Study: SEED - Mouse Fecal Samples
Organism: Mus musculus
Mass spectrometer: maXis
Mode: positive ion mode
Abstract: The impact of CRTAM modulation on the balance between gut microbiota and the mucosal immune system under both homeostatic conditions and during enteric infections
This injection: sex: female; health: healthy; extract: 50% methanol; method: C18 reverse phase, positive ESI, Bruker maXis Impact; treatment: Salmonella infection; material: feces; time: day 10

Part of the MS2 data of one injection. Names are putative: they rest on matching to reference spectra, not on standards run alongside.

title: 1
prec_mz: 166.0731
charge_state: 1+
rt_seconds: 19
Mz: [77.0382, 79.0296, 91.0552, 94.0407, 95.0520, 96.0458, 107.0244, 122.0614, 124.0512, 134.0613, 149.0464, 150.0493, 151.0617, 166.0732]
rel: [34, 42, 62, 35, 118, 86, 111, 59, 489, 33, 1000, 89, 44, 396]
assignment: [null, "C4H3N2+", null, null, null, null, "C5H3N2O+", null, "C5H6N3O+", null, "C6H5N4O+", null, null, "C6H8N5O+ (precursor)"]
Assignment: Ion C6H8N5O+, likely [M+H]+ of C6H7N5O; structure open.
Ranked candidates for C6H7N5O [M+H]+: 7-MeG, Cn1cnc2nc(N)nc(O)c21 (0.14); 9-Methylguanine, Cn1cnc2c(O)nc(N)nc21 (0.05); 1-Methylguanine, Cn1c(N)nc2nc[nH]c2c1=O (0.04); something else (0.77)

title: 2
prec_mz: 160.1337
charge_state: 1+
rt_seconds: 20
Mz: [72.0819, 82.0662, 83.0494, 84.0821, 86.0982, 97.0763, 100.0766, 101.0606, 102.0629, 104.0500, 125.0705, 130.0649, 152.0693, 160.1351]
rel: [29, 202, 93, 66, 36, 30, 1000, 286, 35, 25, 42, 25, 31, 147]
assignment: [null, "C5H8N+", "C5H7O+", "C5H10N+", null, null, "C5H10NO+", "C5H9O2+", null, null, null, null, null, "C8H18NO2+ (precursor)"]
Assignment: The ion is C8H18NO2+.

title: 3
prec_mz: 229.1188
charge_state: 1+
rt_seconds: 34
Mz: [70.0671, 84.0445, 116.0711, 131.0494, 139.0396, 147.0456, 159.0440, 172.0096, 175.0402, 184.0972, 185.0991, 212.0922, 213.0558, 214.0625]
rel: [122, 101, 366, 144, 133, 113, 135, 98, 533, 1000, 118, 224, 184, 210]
assignment: [null, "C4H6NO+", "C5H10NO2+", "C9H7O+", "C7H7O3+", "C9H7O2+", null, null, null, "C9H14NO3+", null, "C10H14NO4+", null, null]
Assignment: Ion C10H17N2O4+, likely [M+H]+ of C10H16N2O4; structure open.
Ranked candidates for C10H16N2O4 [M+H]+: NC(=O)CCCC(=O)N1CCCC1C(=O)O (in silico) (0.22); CC(CC(N)=O)C(=O)N1CCCC1C(=O)O (0.04); something else (0.74)

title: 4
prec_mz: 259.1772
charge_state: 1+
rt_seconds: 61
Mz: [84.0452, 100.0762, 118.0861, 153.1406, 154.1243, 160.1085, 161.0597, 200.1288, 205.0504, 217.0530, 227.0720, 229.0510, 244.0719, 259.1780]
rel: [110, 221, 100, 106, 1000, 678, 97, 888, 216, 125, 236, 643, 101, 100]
assignment: ["C4H6NO+", "C5H10NO+", "C5H12NO2+", null, "C9H16NO+", "C6H14N3O2+", null, "C10H18NO3+", null, null, null, null, null, "C11H23N4O3+ (precursor)"]
Assignment: Ion C11H23N4O3+, likely [M+H]+ of C11H22N4O3; structure open.
Ranked candidates for C11H22N4O3 [M+H]+: CC(C)C(NC(=O)CCCCN=C(N)N)C(=O)O (in silico) (0.15); something else (0.85)

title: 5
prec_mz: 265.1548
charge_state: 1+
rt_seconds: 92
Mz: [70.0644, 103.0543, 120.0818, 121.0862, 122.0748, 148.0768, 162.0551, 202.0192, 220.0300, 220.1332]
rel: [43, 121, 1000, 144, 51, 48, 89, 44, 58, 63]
assignment: [null, "C8H7+", "C8H10N+", null, null, "C9H10NO+", "C9H8NO2+", null, null, "C13H18NO2+"]
Assignment: Ion C14H21N2O3+, likely [M+H]+ of C14H20N2O3; structure open. Likely class: Carboxylic acids and derivatives.
Ranked candidates for C14H20N2O3 [M+H]+: Phenylalanylvaline, CC(C)C(NC(=O)C(N)Cc1ccccc1)C(=O)O (0.09); CC(C)C(NC(=O)CNCc1ccccc1)C(=O)O (0.05); something else (0.86)

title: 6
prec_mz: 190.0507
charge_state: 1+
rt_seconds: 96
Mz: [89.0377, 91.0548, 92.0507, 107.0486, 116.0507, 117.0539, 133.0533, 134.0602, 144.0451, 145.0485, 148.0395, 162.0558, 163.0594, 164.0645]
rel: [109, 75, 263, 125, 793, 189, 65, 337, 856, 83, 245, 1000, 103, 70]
assignment: [null, "C7H7+", "C6H6N+", null, "C8H6N+", null, null, "C8H8NO+", "C9H6NO+", null, "C8H6NO2+", "C9H8NO2+", null, null]
Assignment: The ion is C10H8NO3+.

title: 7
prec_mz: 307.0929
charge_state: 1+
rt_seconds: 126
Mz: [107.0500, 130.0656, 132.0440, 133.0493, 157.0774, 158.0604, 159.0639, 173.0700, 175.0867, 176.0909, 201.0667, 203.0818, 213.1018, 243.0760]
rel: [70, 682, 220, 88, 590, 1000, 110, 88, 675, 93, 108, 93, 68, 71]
assignment: ["C7H7O+", "C9H8N+", "C8H6NO+", null, "C10H9N2+", "C10H8NO+", null, null, "C10H11N2O+", null, "C11H9N2O2+", "C11H11N2O2+", null, null]
Assignment: Ion C14H15N2O6+, likely [M+H]+ of C14H14N2O6; structure open.

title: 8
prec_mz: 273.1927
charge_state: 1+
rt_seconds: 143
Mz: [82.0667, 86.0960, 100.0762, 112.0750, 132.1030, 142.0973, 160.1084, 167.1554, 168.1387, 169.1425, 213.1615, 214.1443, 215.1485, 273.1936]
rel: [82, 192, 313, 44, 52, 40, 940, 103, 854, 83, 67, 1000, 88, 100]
assignment: [null, "C5H12N+", "C5H10NO+", null, "C6H14NO2+", null, "C6H14N3O2+", "C10H19N2+", "C10H18NO+", null, "C11H21N2O2+", "C11H20NO3+", null, "C12H25N4O3+ (precursor)"]
Assignment: Ion C12H25N4O3+, likely [M+H]+ of C12H24N4O3; structure open.
Ranked candidates for C12H24N4O3 [M+H]+: CCC(C)C(NC(=O)CCCCNC(=N)N)C(=O)O (in silico) (0.18); CC(C)CC(NC(=O)CCCCNC(=N)N)C(=O)O (in silico) (0.04); something else (0.78)

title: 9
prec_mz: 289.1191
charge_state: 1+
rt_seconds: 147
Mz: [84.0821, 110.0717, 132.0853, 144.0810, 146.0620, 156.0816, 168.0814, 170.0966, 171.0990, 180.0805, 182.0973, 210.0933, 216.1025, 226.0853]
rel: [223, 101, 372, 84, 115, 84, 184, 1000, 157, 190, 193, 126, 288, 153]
assignment: ["C5H10N+", null, null, "C10H10N+", null, "C11H10N+", "C12H10N+", "C12H12N+", null, null, "C13H12N+", "C14H12NO+", "C13H14NO2+", null]
Assignment: Ion C15H17N2O4+, likely [M+H]+ of C15H16N2O4; structure open.
Ranked candidates for C15H16N2O4 [M+H]+: O=C(O)CCC1NC(C(=O)O)Cc2c1[nH]c1ccccc21 (0.49); O=C(O)CCC1(C(=O)O)NCCc2c1[nH]c1ccccc21 (0.09); something else (0.42)

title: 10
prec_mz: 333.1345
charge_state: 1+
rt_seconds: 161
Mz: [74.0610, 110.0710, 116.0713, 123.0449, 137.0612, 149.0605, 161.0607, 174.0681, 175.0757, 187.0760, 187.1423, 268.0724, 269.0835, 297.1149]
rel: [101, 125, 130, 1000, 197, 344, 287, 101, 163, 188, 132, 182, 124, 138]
assignment: [null, null, null, "C7H7O2+", "C8H9O2+", "C9H9O2+", "C10H9O2+", "C11H10O2+•", "C11H11O2+", "C12H11O2+", null, null, null, "C18H17O4+"]
Assignment: The ion is C18H21O6+.

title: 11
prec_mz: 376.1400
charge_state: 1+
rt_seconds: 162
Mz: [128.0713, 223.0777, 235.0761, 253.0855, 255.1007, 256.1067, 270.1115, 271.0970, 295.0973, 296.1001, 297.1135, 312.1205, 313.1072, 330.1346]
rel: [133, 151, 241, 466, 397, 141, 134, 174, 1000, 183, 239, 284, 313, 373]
assignment: [null, null, "C16H11O2+", null, null, null, "C13H18O6+•", "C16H15O4+", "C18H15O4+", null, "C18H17O4+", "C15H20O7+•", "C18H17O5+", "C18H20NO5+"]
Assignment: The ion is C19H22NO7+.

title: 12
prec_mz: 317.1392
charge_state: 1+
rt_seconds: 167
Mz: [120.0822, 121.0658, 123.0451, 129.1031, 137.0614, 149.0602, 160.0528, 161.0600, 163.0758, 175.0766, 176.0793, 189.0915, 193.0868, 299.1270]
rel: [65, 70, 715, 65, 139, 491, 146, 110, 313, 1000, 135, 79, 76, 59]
assignment: [null, "C8H9O+", "C7H7O2+", null, null, "C9H9O2+", "C10H8O2+•", "C10H9O2+", "C10H11O2+", "C11H11O2+", null, "C12H13O2+", "C11H13O3+", null]
Assignment: The ion is C18H21O5+.

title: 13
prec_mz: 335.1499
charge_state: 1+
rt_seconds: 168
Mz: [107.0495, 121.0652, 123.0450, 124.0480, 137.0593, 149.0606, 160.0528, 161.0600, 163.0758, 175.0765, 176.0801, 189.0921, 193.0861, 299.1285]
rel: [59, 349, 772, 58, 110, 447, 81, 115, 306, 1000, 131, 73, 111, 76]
assignment: ["C7H7O+", "C8H9O+", "C7H7O2+", null, null, "C9H9O2+", null, "C10H9O2+", "C10H11O2+", "C11H11O2+", null, "C12H13O2+", "C11H13O3+", "C18H19O4+"]
Assignment: Ion C18H23O6+, likely [M+H]+ of C18H22O6; structure open.

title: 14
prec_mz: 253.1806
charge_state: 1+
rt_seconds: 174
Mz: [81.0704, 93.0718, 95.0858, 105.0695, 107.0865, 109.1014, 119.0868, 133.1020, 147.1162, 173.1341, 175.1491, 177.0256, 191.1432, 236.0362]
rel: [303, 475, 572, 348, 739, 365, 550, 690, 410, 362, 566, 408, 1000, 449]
assignment: ["C6H9+", null, "C7H11+", "C8H9+", "C8H11+", "C8H13+", "C9H11+", "C10H13+", null, "C13H17+", "C13H19+", null, "C13H19O+", null]
Assignment: The ion is C15H25O3+.

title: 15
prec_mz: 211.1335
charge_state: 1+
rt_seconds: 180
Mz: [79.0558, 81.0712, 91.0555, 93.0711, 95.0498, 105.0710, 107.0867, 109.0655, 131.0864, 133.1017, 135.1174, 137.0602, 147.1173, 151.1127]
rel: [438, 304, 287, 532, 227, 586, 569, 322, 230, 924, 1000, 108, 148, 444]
assignment: [null, "C6H9+", "C7H7+", "C7H9+", "C6H7O+", "C8H9+", "C8H11+", "C7H9O+", "C10H11+", "C10H13+", "C10H15+", "C8H9O2+", "C11H15+", "C10H15O+"]
Assignment: The ion is C12H19O3+.
Ranked candidates for C12H18O3 [M+H]+: Jasmonic acid, CCC=CCC1C(=O)CCC1CC(=O)O (0.18); something else (0.82)

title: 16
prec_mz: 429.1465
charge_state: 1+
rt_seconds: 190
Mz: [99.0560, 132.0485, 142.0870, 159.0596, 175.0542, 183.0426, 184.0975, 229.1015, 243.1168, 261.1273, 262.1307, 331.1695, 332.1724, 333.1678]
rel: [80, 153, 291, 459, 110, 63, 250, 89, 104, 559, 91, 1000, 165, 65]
assignment: ["C4H7N2O+", "C5H10NOS+", "C7H12NO2+", "C6H11N2OS+", null, "C5H12O5P+", "C9H14NO3+", "C10H17N2O2S+", null, null, null, "C15H27N2O4S+", null, null]
Assignment: Ion C15H30N2O8PS+, likely [M+H]+ of C15H29N2O8PS; structure open. Likely class: Carboxylic acids and derivatives.
Ranked candidates for C15H29N2O8PS [M+H]+: butanoyl-4'-phosphopantetheine, CCCC(=O)SCCNC(=O)CCNC(=O)C(O)C(C)(C)COP(=O)(O)O (0.48); something else (0.52)

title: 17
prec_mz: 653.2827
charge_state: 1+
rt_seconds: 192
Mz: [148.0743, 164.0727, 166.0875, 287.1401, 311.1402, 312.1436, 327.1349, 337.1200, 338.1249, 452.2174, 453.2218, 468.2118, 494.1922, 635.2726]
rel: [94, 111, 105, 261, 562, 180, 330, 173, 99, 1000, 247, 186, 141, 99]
assignment: [null, "C6H11FNO3+", null, null, null, null, "C18H19N2O4+", null, null, null, null, null, null, "C36H38F3N2O5+"]
Assignment: C36H40F3N2O6+ fits the precursor and fragments; [M+H]+ of C36H39F3N2O6. Structure not assigned.

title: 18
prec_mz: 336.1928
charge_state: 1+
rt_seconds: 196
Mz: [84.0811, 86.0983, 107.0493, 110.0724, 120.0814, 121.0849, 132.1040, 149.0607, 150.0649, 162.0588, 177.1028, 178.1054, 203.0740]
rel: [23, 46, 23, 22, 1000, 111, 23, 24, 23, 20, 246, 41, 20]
assignment: [null, null, null, null, "C8H10N+", null, null, null, null, null, "C10H13N2O+", null, null]
Assignment: Ion C17H26N3O4+, likely [M+H]+ of C17H25N3O4; structure open.
Ranked candidates for C17H25N3O4 [M+H]+: Gly-Phe-Leu, CC(C)CC(NC(=O)C(Cc1ccccc1)NC(=O)CN)C(=O)O (0.20); Gly-Phe-Ile, CCC(C)C(NC(=O)C(Cc1ccccc1)NC(=O)CN)C(=O)O (0.06); Phe-Gly-Leu, CC(C)CC(NC(=O)CNC(=O)C(N)Cc1ccccc1)C(=O)O (0.03); something else (0.71)

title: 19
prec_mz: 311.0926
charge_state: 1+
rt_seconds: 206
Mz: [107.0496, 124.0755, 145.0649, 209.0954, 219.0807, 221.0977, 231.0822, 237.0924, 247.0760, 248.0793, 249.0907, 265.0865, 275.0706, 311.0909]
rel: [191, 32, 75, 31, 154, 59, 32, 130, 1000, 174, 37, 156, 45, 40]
assignment: ["C7H7O+", null, "C10H9O+", null, "C16H11O+", "C16H13O+", null, "C16H13O2+", "C17H11O2+", null, null, "C17H13O3+", "C18H11O3+", "C18H15O5+ (precursor)"]
Assignment: The ion is C18H15O5+.

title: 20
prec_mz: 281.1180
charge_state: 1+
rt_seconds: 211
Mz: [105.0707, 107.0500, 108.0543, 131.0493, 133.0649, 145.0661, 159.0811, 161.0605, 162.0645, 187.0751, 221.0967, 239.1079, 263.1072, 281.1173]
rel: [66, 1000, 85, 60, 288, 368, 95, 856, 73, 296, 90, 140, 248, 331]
assignment: ["C8H9+", "C7H7O+", null, "C9H7O+", "C9H9O+", "C10H9O+", "C11H11O+", "C10H9O2+", null, null, "C16H13O+", "C16H15O2+", "C18H15O2+", "C18H17O3+ (precursor)"]
Assignment: The ion is C18H17O3+.

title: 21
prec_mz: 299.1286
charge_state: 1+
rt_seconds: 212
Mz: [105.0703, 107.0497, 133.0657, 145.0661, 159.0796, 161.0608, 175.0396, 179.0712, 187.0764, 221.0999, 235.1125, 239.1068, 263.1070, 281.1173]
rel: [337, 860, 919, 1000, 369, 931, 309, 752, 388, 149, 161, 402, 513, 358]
assignment: ["C8H9+", "C7H7O+", "C9H9O+", "C10H9O+", null, "C10H9O2+", "C10H7O3+", "C10H11O3+", "C12H11O2+", null, "C17H15O+", "C16H15O2+", "C18H15O2+", "C18H17O3+"]
Assignment: The ion is C18H19O4+.

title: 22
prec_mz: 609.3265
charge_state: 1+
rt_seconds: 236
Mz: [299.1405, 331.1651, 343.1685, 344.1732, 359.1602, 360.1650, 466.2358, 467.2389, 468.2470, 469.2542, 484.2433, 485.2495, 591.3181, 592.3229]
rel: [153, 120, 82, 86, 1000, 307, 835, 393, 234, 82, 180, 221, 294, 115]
assignment: ["C17H19N2O3+", "C15H25NO7+•", "C19H23N2O4+", "C16H26NO7+", "C19H23N2O5+", null, "C26H32N3O5+", null, null, null, null, null, "C33H43N4O6+", null]
Assignment: Ion C33H45N4O7+, likely [M+H]+ of C33H44N4O7; structure open.

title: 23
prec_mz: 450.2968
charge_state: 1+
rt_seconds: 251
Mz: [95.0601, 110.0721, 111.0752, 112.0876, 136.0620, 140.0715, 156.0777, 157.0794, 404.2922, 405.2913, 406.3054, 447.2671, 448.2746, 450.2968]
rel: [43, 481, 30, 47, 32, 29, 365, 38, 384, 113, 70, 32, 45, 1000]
assignment: ["C5H7N2+", "C5H8N3+", null, "C5H10N3+", "C4H10NO4+", "C7H10NO2+", "C6H10N3O2+", null, "C23H38N3O3+", null, null, null, null, "C24H40N3O5+ (precursor)"]
Assignment: Ion C24H40N3O5+, likely [M+H]+ of C24H39N3O5; structure open.

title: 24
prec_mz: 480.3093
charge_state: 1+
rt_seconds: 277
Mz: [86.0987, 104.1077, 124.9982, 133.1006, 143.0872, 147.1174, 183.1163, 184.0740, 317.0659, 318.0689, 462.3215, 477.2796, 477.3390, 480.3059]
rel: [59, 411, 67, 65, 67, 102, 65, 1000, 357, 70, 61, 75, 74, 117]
assignment: [null, "C5H14NO+", null, null, null, "C11H15+", "C7H20O3P+", "C5H15NO4P+", null, null, null, null, null, "C23H47NO7P+ (precursor)"]
Assignment: LPC 15:1, C23H46NO7P, [M+H]+; lysophosphatidylcholine by its class-specific fragments.

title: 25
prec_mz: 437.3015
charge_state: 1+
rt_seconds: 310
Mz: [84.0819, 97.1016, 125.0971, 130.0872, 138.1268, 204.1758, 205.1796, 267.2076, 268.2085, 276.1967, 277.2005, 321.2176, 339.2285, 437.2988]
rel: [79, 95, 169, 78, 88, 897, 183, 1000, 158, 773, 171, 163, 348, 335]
assignment: ["C5H10N+", "C7H13+", "C8H13O+", "C6H12NO2+", null, "C14H22N+", null, "C15H27N2O2+", null, "C17H26NO2+", null, "C18H29N2O3+", "C18H31N2O4+", "C24H41N2O5+ (precursor)"]
Assignment: Tentative composition C24H41N2O5+.

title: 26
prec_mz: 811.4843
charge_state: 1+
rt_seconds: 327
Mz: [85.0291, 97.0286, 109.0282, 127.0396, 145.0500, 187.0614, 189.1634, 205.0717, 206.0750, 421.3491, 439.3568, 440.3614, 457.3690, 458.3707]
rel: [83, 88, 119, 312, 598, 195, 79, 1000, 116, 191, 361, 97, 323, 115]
assignment: ["C4H5O2+", "C5H5O2+", "C6H5O2+", "C6H7O3+", "C6H9O4+", "C8H11O5+", null, "C8H13O6+", null, "C30H45O+", null, null, "C30H49O3+", null]
Assignment: Ion C43H71O14+, likely [M+H]+ of C43H70O14; structure open.

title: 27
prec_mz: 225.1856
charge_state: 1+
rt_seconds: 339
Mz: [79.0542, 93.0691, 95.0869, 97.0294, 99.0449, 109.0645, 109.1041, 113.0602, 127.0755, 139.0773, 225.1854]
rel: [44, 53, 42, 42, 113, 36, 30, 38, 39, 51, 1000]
assignment: ["C6H7+", null, "C7H11+", "C5H5O2+", "C5H7O2+", "C7H9O+", null, "C6H9O2+", "C7H11O2+", null, "C14H25O2+ (precursor)"]
Assignment: The ion is C14H25O2+.

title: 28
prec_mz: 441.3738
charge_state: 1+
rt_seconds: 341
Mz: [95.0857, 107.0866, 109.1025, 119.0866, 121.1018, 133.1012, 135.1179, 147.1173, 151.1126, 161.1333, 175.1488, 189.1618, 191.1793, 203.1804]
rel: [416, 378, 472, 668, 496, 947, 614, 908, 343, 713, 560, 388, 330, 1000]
assignment: ["C7H11+", "C8H11+", "C8H13+", "C9H11+", "C9H13+", "C10H13+", "C10H15+", "C11H15+", "C10H15O+", "C12H17+", "C13H19+", null, "C14H23+", "C15H23+"]
Assignment: The ion is C30H49O2+. Likely class: Prenol lipids.

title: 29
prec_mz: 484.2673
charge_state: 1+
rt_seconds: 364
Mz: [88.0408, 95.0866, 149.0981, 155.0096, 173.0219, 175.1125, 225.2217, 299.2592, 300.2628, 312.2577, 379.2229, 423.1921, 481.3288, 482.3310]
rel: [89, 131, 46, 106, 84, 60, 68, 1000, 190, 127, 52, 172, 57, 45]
assignment: [null, "C7H11+", null, null, "C3H10O6P+", "C12H15O+", "C15H29O+", "C18H35O3+", null, null, null, null, null, null]
Assignment: The ion is C21H43NO9P+.

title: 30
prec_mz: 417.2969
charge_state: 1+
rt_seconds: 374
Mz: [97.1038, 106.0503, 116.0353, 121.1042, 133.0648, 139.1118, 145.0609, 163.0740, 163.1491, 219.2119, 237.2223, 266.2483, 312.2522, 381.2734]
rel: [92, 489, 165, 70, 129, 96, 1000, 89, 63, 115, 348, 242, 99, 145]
assignment: [null, "C3H8NO3+", "C4H6NO3+", null, "C9H9O+", "C9H15O+", "C5H9N2O3+", null, "C12H19+", "C16H27+", "C16H29O+", "C17H32NO+", null, null]
Assignment: Ion C21H41N2O6+, likely [M+H]+ of C21H40N2O6; structure open. Likely class: Carboxylic acids and derivatives.
Ranked candidates for C21H40N2O6 [M+H]+: CCCCCCCCCCCCCC(O)CC(=O)NCC(=O)NC(CO)C(=O)O (in silico) (0.15); CC(C)CCCCCCCCCCC(O)CC(=O)NCC(=O)NC(CO)C(=O)O (in silico) (0.06); something else (0.79)

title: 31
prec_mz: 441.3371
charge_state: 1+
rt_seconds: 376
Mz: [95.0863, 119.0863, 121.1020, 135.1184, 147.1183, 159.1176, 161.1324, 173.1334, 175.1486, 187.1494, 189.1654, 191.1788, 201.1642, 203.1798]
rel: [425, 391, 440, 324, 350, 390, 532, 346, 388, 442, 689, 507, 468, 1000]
assignment: ["C7H11+", "C9H11+", "C9H13+", "C10H15+", "C11H15+", "C12H15+", "C12H17+", "C13H17+", "C13H19+", "C14H19+", "C14H21+", null, "C15H21+", "C15H23+"]
Assignment: The ion is C29H45O3+.

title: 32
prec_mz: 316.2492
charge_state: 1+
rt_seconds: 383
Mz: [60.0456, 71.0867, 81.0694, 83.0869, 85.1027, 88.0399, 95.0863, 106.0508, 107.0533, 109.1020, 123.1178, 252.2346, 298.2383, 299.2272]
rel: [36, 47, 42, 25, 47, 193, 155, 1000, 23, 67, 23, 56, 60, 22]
assignment: [null, null, "C6H9+", null, null, "C3H6NO2+", "C7H11+", "C3H8NO3+", null, "C8H13+", "C9H15+", "C16H30NO+", "C17H32NO3+", null]
Assignment: [M+H]+ of C17H33NO4; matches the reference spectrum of CCCCCCCCCCCCCC(=O)NC(CO)C(=O)O. Branching and double-bond position are not determined by this spectrum.

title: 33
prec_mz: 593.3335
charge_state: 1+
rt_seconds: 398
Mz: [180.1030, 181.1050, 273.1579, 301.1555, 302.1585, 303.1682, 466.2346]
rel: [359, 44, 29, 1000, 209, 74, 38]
assignment: ["C10H14NO2+", null, null, "C17H21N2O3+", null, "C12H23N4O5+", null]
Assignment: Ion C33H45N4O6+, likely [M+H]+ of C33H44N4O6; structure open.
Ranked candidates for C33H44N4O6 [M+H]+: Urobilinogen, CCC1=C(C)C(Cc2[nH]c(Cc3[nH]c(CC4NC(=O)C(C)=C4CC)c(C)c3CCC(=O)O)c(CCC(=O)O)c2C)NC1=O (0.45); something else (0.55)
